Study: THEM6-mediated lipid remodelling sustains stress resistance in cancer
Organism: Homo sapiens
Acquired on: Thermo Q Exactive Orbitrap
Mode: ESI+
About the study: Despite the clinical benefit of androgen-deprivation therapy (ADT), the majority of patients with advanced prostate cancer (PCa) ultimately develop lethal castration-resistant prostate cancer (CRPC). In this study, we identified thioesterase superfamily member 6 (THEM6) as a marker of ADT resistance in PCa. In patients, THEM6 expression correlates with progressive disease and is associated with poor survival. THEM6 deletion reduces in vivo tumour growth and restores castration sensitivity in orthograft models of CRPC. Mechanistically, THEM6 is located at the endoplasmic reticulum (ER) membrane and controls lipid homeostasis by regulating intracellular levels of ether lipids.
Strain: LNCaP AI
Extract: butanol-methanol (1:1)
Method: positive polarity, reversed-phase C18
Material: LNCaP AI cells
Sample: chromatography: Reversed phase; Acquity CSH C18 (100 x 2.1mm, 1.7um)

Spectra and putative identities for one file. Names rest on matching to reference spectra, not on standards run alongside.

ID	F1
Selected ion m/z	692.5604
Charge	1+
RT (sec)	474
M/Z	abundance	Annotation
184.0736	100	C5H15NO4P+
$$$$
[M+H]+ of PC O-30:0, C38H78NO7P (rule-based lipid annotation).

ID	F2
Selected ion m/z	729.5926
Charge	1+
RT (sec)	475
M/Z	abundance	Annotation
184.0735	100	C5H15NO4P+
$$$$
[M+H]+ of SM 36:2;O2, C41H81N2O6P.

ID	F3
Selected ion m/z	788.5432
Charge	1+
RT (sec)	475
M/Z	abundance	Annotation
603.5353	100	C39H71O4+
339.2915	4
265.2524	7	C18H33O+
135.1169	4	C10H15+
95.0858	5	C7H11+
83.0857	5	C6H11+
81.0700	5	C6H9+
$$$$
phosphatidylserine; PS 36:2; C42H78NO10P; [M+H]+.

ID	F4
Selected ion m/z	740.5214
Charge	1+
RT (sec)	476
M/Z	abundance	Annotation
599.5039	100	C39H67O4+
339.2899	20	C21H39O3+
311.2584	36	C19H35O3+
237.2209	5	C16H29O+
184.0734	39	C5H15NO4P+
135.1171	5	C10H15+
121.1013	7	C9H13+
109.1013	5	C8H13+
95.0858	6	C7H11+
93.0701	6	C7H9+
81.0701	5	C6H9+
$$$$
Ion formula C41H75NO8P+; adduct and structure open. Likely class: Glycerophospholipids.

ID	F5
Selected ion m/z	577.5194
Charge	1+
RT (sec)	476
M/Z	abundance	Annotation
577.5194	100	C37H69O4+ precursor
536.2620	2
430.8557	2
341.3042	10	C21H41O3+
312.0873	1
301.3200	2
265.2527	6	C18H33O+
239.2370	3	C16H31O+
237.2216	3	C16H29O+
219.2119	3	C16H27+
149.1329	2	C11H17+
137.1328	3	C10H17+
135.1171	12	C10H15+
123.1171	7	C9H15+
121.1012	13	C9H13+
111.1170	7	C8H15+
111.0810	2	C7H11O+
109.1012	13	C8H13+
107.0857	2	C8H11+
97.1013	16	C7H13+
96.0802	1
95.0857	26	C7H11+
86.9101	1
85.1014	8	C6H13+
83.0857	20	C6H11+
81.0700	18	C6H9+
71.0858	16	C5H11+
70.9558	1
69.0703	11	C5H9+
67.0545	8	C5H7+
57.0702	12	C4H9+
55.0546	2	C4H7+
$$$$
Ion formula C37H69O4+; adduct and structure open. Likely class: Glycerolipids.

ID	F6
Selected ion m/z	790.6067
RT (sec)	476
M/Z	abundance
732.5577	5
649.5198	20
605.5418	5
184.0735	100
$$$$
Unassigned.

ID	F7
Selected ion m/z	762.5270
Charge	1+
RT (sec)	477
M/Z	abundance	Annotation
577.5195	100	C37H69O4+
341.3054	18	C21H41O3+
219.2109	4	C16H27+
186.0778	6
185.0772	8
184.0735	17
97.1013	5	C7H13+
95.0856	5	C7H11+
81.0699	4	C6H9+
$$$$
[M+H]+ of PS 34:1, C40H76NO10P (rule-based lipid annotation).

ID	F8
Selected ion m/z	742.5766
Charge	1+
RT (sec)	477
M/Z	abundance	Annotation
184.0734	100	C5H15NO4P+
$$$$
ether phosphatidylcholine; PC O-34:3; C42H80NO7P; [M+H]+.

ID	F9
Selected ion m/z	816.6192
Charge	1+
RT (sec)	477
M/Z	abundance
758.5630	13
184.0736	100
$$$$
No confident match or formula.

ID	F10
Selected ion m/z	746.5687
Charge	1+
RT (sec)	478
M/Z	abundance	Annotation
184.0734	100	C5H15NO4P+
$$$$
Likely formula C41H80NO8P ([M+H]+, ion C41H81NO8P+). Likely class: Glycerophospholipids.

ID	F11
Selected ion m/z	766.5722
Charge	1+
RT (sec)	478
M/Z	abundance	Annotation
625.5182	16
184.0735	100	C5H15NO4P+
$$$$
Lipid: PC O-36:5 (C44H80NO7P, [M+H]+). Sum composition; the individual chains are not resolved.

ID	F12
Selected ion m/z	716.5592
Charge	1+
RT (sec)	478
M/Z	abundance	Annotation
575.5022	5	C37H67O4+
184.0735	100	C5H15NO4P+
$$$$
Level 3: PC O-32:2 | C40H78NO7P | [M+H]+.

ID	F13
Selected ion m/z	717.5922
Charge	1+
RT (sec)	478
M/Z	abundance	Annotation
184.0735	100	C5H15NO4P+
$$$$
Likely formula C40H81N2O6P ([M+H]+, ion C40H82N2O6P+). Likely class: Sphingolipids.

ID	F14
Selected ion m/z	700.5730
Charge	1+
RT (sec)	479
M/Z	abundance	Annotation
682.5563	8
520.5100	17	C34H66NO2+
502.4947	7
282.2785	8	C18H36NO+
264.2685	100	C18H34N+
$$$$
hexosylceramide; HexCer 18:1;O2/16:0; C40H77NO8; [M+H]+.

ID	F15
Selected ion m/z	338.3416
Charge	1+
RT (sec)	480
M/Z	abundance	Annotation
338.3421	100	C22H44NO+ precursor
321.3156	34	C22H41O+
303.3047	29	C22H39+
226.2174	3	C14H28NO+
219.2102	2
212.2021	3	C13H26NO+
198.1852	2	C12H24NO+
191.1804	2
177.1635	8	C13H21+
163.1488	8	C12H19+
156.1389	3	C9H18NO+
149.1328	12	C11H17+
142.1233	3	C8H16NO+
139.1481	3
139.1120	4	C9H15O+
137.1327	3	C10H17+
135.1166	15	C10H15+
128.1070	9	C7H14NO+
125.1328	8	C9H17+
125.0960	3	C8H13O+
123.1167	3	C9H15+
121.1013	11	C9H13+
114.0915	10	C6H12NO+
111.1171	16	C8H15+
111.0808	3	C7H11O+
109.1014	11	C8H13+
100.0758	12	C5H10NO+
97.1012	25	C7H13+
97.0650	4	C6H9O+
95.0855	12	C7H11+
85.1012	4	C6H13+
83.0857	21	C6H11+
81.0700	13	C6H9+
71.0857	10	C5H11+
69.0701	13	C5H9+
57.0702	10	C4H9+
$$$$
[M+H]+ of FA 22:1 amide, C22H43NO; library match, given at the level the spectrum supports. Double-bond position and branching are not determined.

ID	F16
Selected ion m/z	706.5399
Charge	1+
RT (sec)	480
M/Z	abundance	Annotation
185.0770	13
184.0735	100	C5H15NO4P+
$$$$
Likely formula C38H76NO8P ([M+H]+, ion C38H77NO8P+). Likely class: Glycerophospholipids.

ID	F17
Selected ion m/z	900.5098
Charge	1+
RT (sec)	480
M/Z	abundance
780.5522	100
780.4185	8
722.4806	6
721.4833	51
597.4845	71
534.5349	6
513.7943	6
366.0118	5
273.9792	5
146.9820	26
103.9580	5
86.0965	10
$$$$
No confident match or formula.

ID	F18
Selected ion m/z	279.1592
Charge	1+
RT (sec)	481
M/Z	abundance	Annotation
149.0235	100	C8H5O3+
57.0702	5	C4H9+
$$$$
Likely formula C16H22O4 ([M+H]+, ion C16H23O4+). Likely class: Benzene and substituted derivatives.
Possible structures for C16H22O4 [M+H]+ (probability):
Dibutyl phthalate, CCCCOC(=O)c1ccccc1C(=O)OCCCC: 0.48
Octyl hydrogen phthalate, CCCCCCCCOC(=O)c1ccccc1C(=O)O: 0.09
Diisobutyl phthalate, CC(C)COC(=O)c1ccccc1C(=O)OCC(C)C: 0.07
Butyl isobutyl phthalate, CCCCOC(=O)c1ccccc1C(=O)OCC(C)C: 0.06
none of these: 0.30
